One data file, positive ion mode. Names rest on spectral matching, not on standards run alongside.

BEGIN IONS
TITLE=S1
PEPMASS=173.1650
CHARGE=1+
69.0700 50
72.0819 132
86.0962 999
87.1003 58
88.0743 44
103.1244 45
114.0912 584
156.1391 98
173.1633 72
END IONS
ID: C9H21N2O+; most likely C9H20N2O as [M+H]+. No structure assigned. RT = 30 s.
Assigned peaks: 69.0700 C5H9+ | 86.0962 C5H12N+ (loss of C4H9NO) | 114.0912 C6H12NO+ (loss of C3H9N) | 156.1391 C9H18NO+ (loss of NH3) | 173.1633 precursor

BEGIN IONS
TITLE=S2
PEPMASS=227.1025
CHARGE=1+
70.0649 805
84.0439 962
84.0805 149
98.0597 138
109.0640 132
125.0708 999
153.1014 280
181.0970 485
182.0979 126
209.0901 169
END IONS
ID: C10H15N2O4+; most likely C10H14N2O4 as [M+H]+. No structure assigned. Class: Carboxylic acids and derivatives. RT = 30 s.
Ranked candidates for C10H14N2O4 [M+H]+: Cyclo(Pro-Glu), O=C(O)CCC1NC(=O)C2CCCN2C1=O 53% | CC(C(=O)O)N1CC(=O)N2CCCC2C1=O 4% | other 43%
Assigned peaks: 70.0649 C4H8N+ | 84.0439 C4H6NO+ | 84.0805 C5H10N+ | 98.0597 C5H8NO+ | 109.0640 C7H9O+ | 125.0708 C6H9N2O+ | 153.1014 C8H13N2O+ (loss of C2H2O3) | 181.0970 C9H13N2O2+ (loss of CH2O2)

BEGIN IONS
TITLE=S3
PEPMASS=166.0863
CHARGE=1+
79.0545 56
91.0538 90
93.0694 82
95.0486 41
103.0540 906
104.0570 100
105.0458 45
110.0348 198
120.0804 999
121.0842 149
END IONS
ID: Neutral formula C9H11NO2 ([M+H]+); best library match Phenylalanine, SMILES NC(Cc1ccccc1)C(=O)O. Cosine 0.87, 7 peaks. RT = 32 s.
Assigned peaks: 79.0545 C6H7+ (loss of C3H5NO2) | 91.0538 C7H7+ benzyl/tropylium | 93.0694 C7H9+ (loss of C2H3NO2) | 95.0486 C6H7O+ (loss of C3H5NO) | 103.0540 C8H7+ (loss of CH5NO2) | 120.0804 C8H10N+ phenylalanine immonium

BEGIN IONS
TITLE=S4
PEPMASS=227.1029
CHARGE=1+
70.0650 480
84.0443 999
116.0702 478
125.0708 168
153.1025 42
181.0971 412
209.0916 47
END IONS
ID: Putatively PyroGlu-Pro (C10H14N2O4, [M+H]+): O=C1CCC(C(=O)N2CCCC2C(=O)O)N1. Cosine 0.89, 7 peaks. RT = 35 s.
Assigned peaks: 70.0650 C4H8N+ pyrrolinium (proline/pyrrolidine immonium) | 84.0443 C4H6NO+ | 116.0702 C5H10NO2+ | 125.0708 C6H9N2O+ | 181.0971 C9H13N2O2+ (loss of CH2O2)

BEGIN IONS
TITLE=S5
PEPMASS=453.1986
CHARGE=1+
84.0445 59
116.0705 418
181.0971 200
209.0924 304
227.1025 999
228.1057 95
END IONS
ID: Ion formula C20H29N4O8+; adduct and structure open. RT = 37 s.
Assigned peaks: 84.0445 C4H6NO+ | 116.0705 C5H10NO2+ | 181.0971 C9H13N2O2+ | 227.1025 C10H15N2O4+

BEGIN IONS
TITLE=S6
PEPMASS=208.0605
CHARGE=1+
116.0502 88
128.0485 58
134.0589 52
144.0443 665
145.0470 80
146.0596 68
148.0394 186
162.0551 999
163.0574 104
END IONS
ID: C10H10NO4+; most likely C10H9NO4 as [M+H]+. No structure assigned. RT = 45 s.
Ranked candidates for C10H9NO4 [M+H]+: 2-(7-hydroxy-2-oxo-1,3-dihydroindol-3-yl)acetic acid, O=C(O)CC1C(=O)Nc2c(O)cccc21 14% | 2-(6-hydroxy-2-oxo-1,3-dihydroindol-3-yl)acetic acid, O=C(O)CC1C(=O)Nc2cc(O)ccc21 5% | 2-(5-hydroxy-2-oxo-1,3-dihydroindol-3-yl)acetic acid, O=C(O)CC1C(=O)Nc2ccc(O)cc21 (in silico) 3% | other 78%
Assigned peaks: 116.0502 C8H6N+ (loss of C2H4O4) | 128.0485 C9H6N+ (loss of CH4O4) | 144.0443 C9H6NO+ (loss of CH2O2 + H2O) | 146.0596 C9H8NO+ (loss of CH2O3) | 148.0394 C8H6NO2+ (loss of C2H4O2) | 162.0551 C9H8NO2+ (loss of CH2O2)

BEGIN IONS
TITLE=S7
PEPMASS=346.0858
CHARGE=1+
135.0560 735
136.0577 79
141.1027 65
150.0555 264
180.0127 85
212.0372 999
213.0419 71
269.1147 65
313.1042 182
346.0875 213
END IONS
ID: C16H16N3O4S+; most likely C16H15N3O4S as [M+H]+. No structure assigned. RT = 168 s.
Ranked candidates for C16H15N3O4S [M+H]+: COc1c(C(=O)O)cnc(CSc2nc3ccc(O)cc3[nH]2)c1C (in silico) 19% | other 81%
Assigned peaks: 135.0560 C7H7N2O+ | 150.0555 C8H8NO2+ | 212.0372 C9H10NO3S+ | 313.1042 C16H15N3O4+• | 346.0875 precursor

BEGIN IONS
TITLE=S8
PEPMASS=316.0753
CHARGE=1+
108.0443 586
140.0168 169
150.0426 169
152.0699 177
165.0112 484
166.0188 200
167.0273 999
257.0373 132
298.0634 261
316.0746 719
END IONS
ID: C15H14N3O3S+; most likely C15H13N3O3S as [M+H]+. No structure assigned. RT = 171 s.
Assigned peaks: 108.0443 C6H6NO+ | 140.0168 C6H6NOS+ | 150.0426 C7H6N2O2+• | 152.0699 C8H10NO2+ | 165.0112 C7H5N2OS+ | 166.0188 C7H6N2OS+• | 167.0273 C7H7N2OS+ | 257.0373 C13H9N2O2S+ (loss of C2H5NO) | 298.0634 C15H12N3O2S+ (loss of H2O) | 316.0746 precursor

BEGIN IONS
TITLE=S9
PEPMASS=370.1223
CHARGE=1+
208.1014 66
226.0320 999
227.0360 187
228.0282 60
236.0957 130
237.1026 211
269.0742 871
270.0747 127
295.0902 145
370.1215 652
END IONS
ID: C19H20N3O3S+; most likely C19H19N3O3S as [M+H]+. No structure assigned. RT = 176 s.
Ranked candidates for C19H19N3O3S [M+H]+: O=C(O)CN1CCN(C2=Nc3ccc(O)cc3Sc3ccccc32)CC1 (in silico) 20% | other 80%
Assigned peaks: 226.0320 C13H8NOS+ | 237.1026 C15H13N2O+ | 269.0742 C15H13N2OS+ | 295.0902 C17H15N2OS+ (loss of C2H5NO2) | 370.1215 precursor

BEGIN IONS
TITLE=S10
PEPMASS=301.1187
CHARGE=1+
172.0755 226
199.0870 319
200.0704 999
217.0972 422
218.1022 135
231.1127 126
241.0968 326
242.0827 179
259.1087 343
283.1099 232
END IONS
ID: C16H17N2O4+; most likely C16H16N2O4 as [M+H]+. No structure assigned. RT = 177 s.
Ranked candidates for C16H16N2O4 [M+H]+: CC(=O)Nc1ccc(O)c(-c2cc(NC(C)=O)ccc2O)c1 50% | CC(=O)Nc1cc(-c2ccc(O)c(NC(C)=O)c2)ccc1O 10% | CC(=O)c1ccc(O)c(-c2cc(C(C)=O)c(N)c(N)c2O)c1 4% | other 36%
Assigned peaks: 172.0755 C11H10NO+ | 199.0870 C12H11N2O+ | 200.0704 C12H10NO2+ | 217.0972 C12H13N2O2+ (loss of C4H4O2) | 231.1127 C13H15N2O2+ (loss of C3H2O2) | 241.0968 C14H13N2O2+ (loss of C2H4O2) | 259.1087 C14H15N2O3+ (loss of C2H2O)

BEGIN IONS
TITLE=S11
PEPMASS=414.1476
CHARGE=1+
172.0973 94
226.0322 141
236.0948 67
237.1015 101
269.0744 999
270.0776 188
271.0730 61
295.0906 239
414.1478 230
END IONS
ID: C21H24N3O4S+; most likely C21H23N3O4S as [M+H]+. No structure assigned. RT = 187 s.
Ranked candidates for C21H23N3O4S [M+H]+: O=C(O)COCCN1CCN(C2=Nc3ccc(O)cc3Sc3ccccc32)CC1 (in silico) 17% | other 83%
Assigned peaks: 172.0973 C8H14NO3+ | 226.0322 C13H8NOS+ | 236.0948 C9H18NO4S+ | 237.1015 C15H13N2O+ | 269.0744 C15H13N2OS+ | 295.0906 C17H15N2OS+ | 414.1478 precursor

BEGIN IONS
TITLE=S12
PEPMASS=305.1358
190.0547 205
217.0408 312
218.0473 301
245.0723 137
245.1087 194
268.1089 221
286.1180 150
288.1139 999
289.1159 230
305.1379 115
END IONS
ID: Unassigned. RT = 194 s

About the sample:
Source given for the study: Homo sapiens
MS platform: maXis
Study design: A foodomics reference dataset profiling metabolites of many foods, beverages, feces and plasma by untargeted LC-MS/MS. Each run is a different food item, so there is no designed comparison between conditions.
Extract: ethanol
Method: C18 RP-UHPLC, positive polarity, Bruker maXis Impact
Project: CIAO C18-LC-MS/MS Positive Polarity
